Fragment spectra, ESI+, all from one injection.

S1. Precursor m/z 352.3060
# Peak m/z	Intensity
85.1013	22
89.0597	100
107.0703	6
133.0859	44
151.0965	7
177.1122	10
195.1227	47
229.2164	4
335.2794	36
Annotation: C18H42NO5+; most likely C18H38O5 as [M+NH4]+. No structure assigned. Likely class: Organooxygen compounds. Observed at 626 s.
Fragment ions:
85.1013 C6H13+
107.0703 C4H11O3+
151.0965 C6H15O4+
195.1227 C8H19O5+ loss of C10H23N
335.2794 C18H39O5+ loss of NH3
Possible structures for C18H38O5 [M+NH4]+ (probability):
2-[2-[2-(2-decoxyethoxy)ethoxy]ethoxy]ethanol, CCCCCCCCCCOCCOCCOCCOCCO (0.37)
2-[2-[2-[2-(8-methylnonoxy)ethoxy]ethoxy]ethoxy]ethanol, CC(C)CCCCCCCOCCOCCOCCOCCO (0.05)
none of these (0.58)

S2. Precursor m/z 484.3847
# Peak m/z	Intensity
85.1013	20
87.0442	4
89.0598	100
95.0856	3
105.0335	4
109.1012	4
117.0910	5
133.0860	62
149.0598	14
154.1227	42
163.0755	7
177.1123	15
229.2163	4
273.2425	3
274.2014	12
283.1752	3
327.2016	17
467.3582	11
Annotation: Composition C24H54NO8+; not identified further. Observed at 624 s.
Fragment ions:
85.1013 C6H13+
89.0598 C4H9O2+
117.0910 C6H13O2+
133.0860 C6H13O3+
149.0598 C9H9O2+
154.1227 C9H16NO+
163.0755 C10H11O2+
177.1123 C8H17O4+
229.2163 C14H29O2+
327.2016 C14H31O8+ loss of C10H23N
467.3582 C24H51O8+ loss of NH3

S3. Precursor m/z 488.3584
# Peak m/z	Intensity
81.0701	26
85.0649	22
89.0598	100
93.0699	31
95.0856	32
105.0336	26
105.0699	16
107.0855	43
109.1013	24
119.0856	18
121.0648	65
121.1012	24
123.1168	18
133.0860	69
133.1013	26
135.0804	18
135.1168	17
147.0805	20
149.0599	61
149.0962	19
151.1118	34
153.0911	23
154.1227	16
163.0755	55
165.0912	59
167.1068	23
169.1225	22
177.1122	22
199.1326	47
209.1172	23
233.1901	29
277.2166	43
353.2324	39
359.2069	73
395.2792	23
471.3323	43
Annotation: Composition C26H50NO7+; not identified further. Observed at 630 s.
Fragment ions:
81.0701 C6H9+
85.0649 C5H9O+
93.0699 C7H9+
95.0856 C7H11+
105.0336 C7H5O+
105.0699 C8H9+
107.0855 C8H11+
109.1013 C8H13+
119.0856 C9H11+
121.0648 C8H9O+
121.1012 C9H13+
123.1168 C9H15+
133.1013 C10H13+
135.0804 C9H11O+
135.1168 C10H15+
147.0805 C10H11O+
149.0599 C9H9O2+
149.0962 C10H13O+
151.1118 C10H15O+
153.0911 C9H13O2+
154.1227 C9H16NO+
163.0755 C10H11O2+
165.0912 C10H13O2+
167.1068 C10H15O2+
169.1225 C10H17O2+
199.1326 C11H19O3+
209.1172 C12H17O3+
233.1901 C16H25O+
359.2069 C18H31O7+ loss of C8H19N
395.2792 C23H39O5+ loss of C3H11NO2
471.3323 C26H47O7+ loss of NH3

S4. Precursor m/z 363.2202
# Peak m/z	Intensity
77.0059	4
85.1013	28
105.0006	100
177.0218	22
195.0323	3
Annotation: C18H35O5S+; most likely C18H34O5S as [M+H]+. No structure assigned. Observed at 632 s.
Fragment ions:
77.0059 C2H5OS+
85.1013 C6H13+
105.0006 C3H5O2S+
177.0218 C6H9O4S+ loss of C12H26O
Possible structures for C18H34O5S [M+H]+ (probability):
CCCCCCCCCCCCOC(=O)CCS(=O)CCC(=O)O (in silico) (0.12)
none of these (0.88)

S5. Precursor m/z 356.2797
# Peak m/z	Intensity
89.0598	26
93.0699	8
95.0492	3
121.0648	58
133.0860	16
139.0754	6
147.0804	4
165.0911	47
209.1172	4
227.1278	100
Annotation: C20H38NO4+; most likely C20H34O4 as [M+NH4]+. No structure assigned. Likely class: Benzene and substituted derivatives. Observed at 631 s.
Fragment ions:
93.0699 C7H9+
121.0648 C8H9O+
139.0754 C8H11O2+
165.0911 C10H13O2+ loss of C10H25NO2
227.1278 C12H19O4+ loss of C8H19N
Possible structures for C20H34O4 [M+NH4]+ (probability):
CC(C)(C)CC(C)(C)c1ccc(OCCOCCOCCO)cc1 (0.49)
none of these (0.51)

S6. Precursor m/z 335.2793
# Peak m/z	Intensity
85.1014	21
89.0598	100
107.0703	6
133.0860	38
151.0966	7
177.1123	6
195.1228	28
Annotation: Composition C18H39O5+; not identified further. Observed at 626 s.
Fragment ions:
85.1014 C6H13+
107.0703 C4H11O3+
151.0966 C6H15O4+ loss of C12H24O
195.1228 C8H19O5+ loss of C10H20

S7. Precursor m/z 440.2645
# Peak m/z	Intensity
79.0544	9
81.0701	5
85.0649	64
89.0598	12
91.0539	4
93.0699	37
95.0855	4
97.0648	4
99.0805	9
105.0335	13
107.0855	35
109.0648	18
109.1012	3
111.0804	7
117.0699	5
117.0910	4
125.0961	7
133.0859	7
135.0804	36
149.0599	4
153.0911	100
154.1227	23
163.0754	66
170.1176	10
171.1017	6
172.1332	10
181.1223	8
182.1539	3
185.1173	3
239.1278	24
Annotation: Composition C23H38NO7+; not identified further. Observed at 628 s.
Fragment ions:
79.0544 C6H7+
81.0701 C6H9+
85.0649 C5H9O+
89.0598 C4H9O2+
91.0539 C7H7+
93.0699 C7H9+
95.0855 C7H11+
99.0805 C6H11O+
105.0335 C7H5O+
107.0855 C8H11+
109.0648 C7H9O+
111.0804 C7H11O+
117.0699 C9H9+
117.0910 C6H13O2+
125.0961 C8H13O+
133.0859 C6H13O3+
135.0804 C9H11O+
153.0911 C9H13O2+
154.1227 C9H16NO+
163.0754 C10H11O2+
170.1176 C9H16NO2+
171.1017 C9H15O3+
172.1332 C9H18NO2+
181.1223 C11H17O2+
239.1278 C13H19O4+

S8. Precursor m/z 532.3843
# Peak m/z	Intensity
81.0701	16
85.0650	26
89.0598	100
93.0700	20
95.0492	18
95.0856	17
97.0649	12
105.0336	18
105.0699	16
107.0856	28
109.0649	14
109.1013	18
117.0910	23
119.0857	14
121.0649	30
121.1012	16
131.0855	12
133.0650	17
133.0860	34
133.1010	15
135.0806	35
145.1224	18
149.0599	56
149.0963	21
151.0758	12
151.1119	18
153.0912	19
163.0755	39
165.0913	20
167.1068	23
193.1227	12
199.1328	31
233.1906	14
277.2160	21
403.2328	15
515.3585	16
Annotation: Composition C28H54NO8+; not identified further. Observed at 629 s.
Fragment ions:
81.0701 C6H9+
85.0650 C5H9O+
93.0700 C7H9+
95.0492 C6H7O+
95.0856 C7H11+
97.0649 C6H9O+
105.0336 C7H5O+
105.0699 C8H9+
107.0856 C8H11+
109.0649 C7H9O+
109.1013 C8H13+
117.0910 C6H13O2+
119.0857 C9H11+
121.0649 C8H9O+
121.1012 C9H13+
131.0855 C10H11+
133.0650 C9H9O+
133.1010 C10H13+
135.0806 C9H11O+
145.1224 C8H17O2+
149.0599 C9H9O2+
149.0963 C10H13O+
151.0758 C9H11O2+
151.1119 C10H15O+
153.0912 C9H13O2+
163.0755 C10H11O2+
165.0913 C10H13O2+
167.1068 C10H15O2+
193.1227 C12H17O2+
199.1328 C11H19O3+
233.1906 C16H25O+
277.2160 C18H29O2+
403.2328 C20H35O8+ loss of C8H19N
515.3585 C28H51O8+ loss of NH3

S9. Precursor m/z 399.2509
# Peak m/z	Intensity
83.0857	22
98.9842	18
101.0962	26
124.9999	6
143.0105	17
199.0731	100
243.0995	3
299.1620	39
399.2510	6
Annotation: Level 2: Tri(butoxyethyl)phosphate | C18H39O7P | [M+H]+ | CCCCOCCOP(=O)(OCCOCCCC)OCCOCCCC. Observed at 630 s.
Fragment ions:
83.0857 C6H11+
98.9842 H4O4P+
101.0962 C6H13O+ (piece *CCOCCCC)
124.9999 C2H6O4P+
143.0105 C2H8O5P+
199.0731 C6H16O5P+
243.0995 C8H20O6P+ loss of C10H20O
299.1620 C12H28O6P+ (piece *OP(=O)(OCCOCCCC)OCCOCCCC)
399.2510 precursor

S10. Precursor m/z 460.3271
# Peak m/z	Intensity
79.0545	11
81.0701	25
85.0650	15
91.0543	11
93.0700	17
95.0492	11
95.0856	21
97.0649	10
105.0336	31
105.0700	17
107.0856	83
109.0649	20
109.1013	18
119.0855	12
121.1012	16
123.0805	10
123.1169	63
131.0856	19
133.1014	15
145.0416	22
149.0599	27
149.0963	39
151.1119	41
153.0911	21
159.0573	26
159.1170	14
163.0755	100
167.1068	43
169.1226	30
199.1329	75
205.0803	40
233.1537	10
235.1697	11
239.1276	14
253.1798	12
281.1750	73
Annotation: C24H46NO7+; most likely C24H42O7 as [M+NH4]+. No structure assigned. Observed at 632 s.
Fragment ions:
79.0545 C6H7+
81.0701 C6H9+
85.0650 C5H9O+
91.0543 C7H7+
93.0700 C7H9+
95.0492 C6H7O+
95.0856 C7H11+
97.0649 C6H9O+
105.0336 C7H5O+
105.0700 C8H9+
107.0856 C8H11+
109.0649 C7H9O+
109.1013 C8H13+
119.0855 C9H11+
121.1012 C9H13+
123.0805 C8H11O+
123.1169 C9H15+
131.0856 C10H11+
133.1014 C10H13+
149.0599 C9H9O2+
149.0963 C10H13O+
151.1119 C10H15O+
153.0911 C9H13O2+
159.1170 C12H15+
163.0755 C10H11O2+
167.1068 C10H15O2+
169.1226 C10H17O2+
199.1329 C11H19O3+
233.1537 C15H21O2+
235.1697 C15H23O2+
239.1276 C13H19O4+
253.1798 C15H25O3+

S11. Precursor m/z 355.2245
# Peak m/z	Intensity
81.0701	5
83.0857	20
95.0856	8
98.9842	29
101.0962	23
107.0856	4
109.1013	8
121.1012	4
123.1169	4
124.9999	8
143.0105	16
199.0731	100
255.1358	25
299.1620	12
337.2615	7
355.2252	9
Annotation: C16H36O6P+; most likely C16H35O6P as [M+H]+. No structure assigned. Observed at 626 s.
Fragment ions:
81.0701 C6H9+
83.0857 C6H11+
95.0856 C7H11+
98.9842 H4O4P+
101.0962 C6H13O+
109.1013 C8H13+
124.9999 C2H6O4P+
143.0105 C2H8O5P+
199.0731 C6H16O5P+ loss of C10H20O
255.1358 C10H24O5P+ loss of C6H12O
299.1620 C12H28O6P+ loss of C4H8
355.2252 precursor
Possible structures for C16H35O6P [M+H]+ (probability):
CCCCOCCOP(=O)(OCCCC)OCCOCCCC (in silico) (0.22)
none of these (0.78)

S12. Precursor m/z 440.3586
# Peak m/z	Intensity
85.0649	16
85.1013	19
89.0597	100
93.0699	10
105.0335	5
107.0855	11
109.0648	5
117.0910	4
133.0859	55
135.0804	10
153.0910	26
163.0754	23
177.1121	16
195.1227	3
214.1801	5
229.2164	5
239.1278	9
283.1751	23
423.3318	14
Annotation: C22H50NO7+; most likely C22H46O7 as [M+NH4]+. No structure assigned. Observed at 625 s.
Fragment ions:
85.0649 C5H9O+
85.1013 C6H13+
89.0597 C4H9O2+
93.0699 C7H9+
105.0335 C7H5O+
107.0855 C8H11+
109.0648 C7H9O+
133.0859 C6H13O3+
135.0804 C9H11O+
153.0910 C9H13O2+
163.0754 C10H11O2+
177.1121 C8H17O4+
214.1801 C12H24NO2+
229.2164 C14H29O2+
283.1751 C12H27O7+ loss of C10H23N
423.3318 C22H47O7+ loss of NH3
Possible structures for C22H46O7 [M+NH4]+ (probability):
CCCCCCCCCCOCCOCCOCCOCCOCCOCCO (0.45)
CC(C)CCCCCCCOCCOCCOCCOCCOCCOCCO (0.06)
none of these (0.49)

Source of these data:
Source given for the study: environmental samples
Instrument: Q Exactive
Preparation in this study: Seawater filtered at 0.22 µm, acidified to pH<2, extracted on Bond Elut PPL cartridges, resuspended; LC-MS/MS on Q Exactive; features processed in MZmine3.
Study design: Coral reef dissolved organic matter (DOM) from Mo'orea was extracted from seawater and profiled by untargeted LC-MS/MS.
Material: seawater DOM (PPL extract)
Setting: coral reef, Mo'orea
Method: Q Exactive LC-MS/MS, PPL extract
Study: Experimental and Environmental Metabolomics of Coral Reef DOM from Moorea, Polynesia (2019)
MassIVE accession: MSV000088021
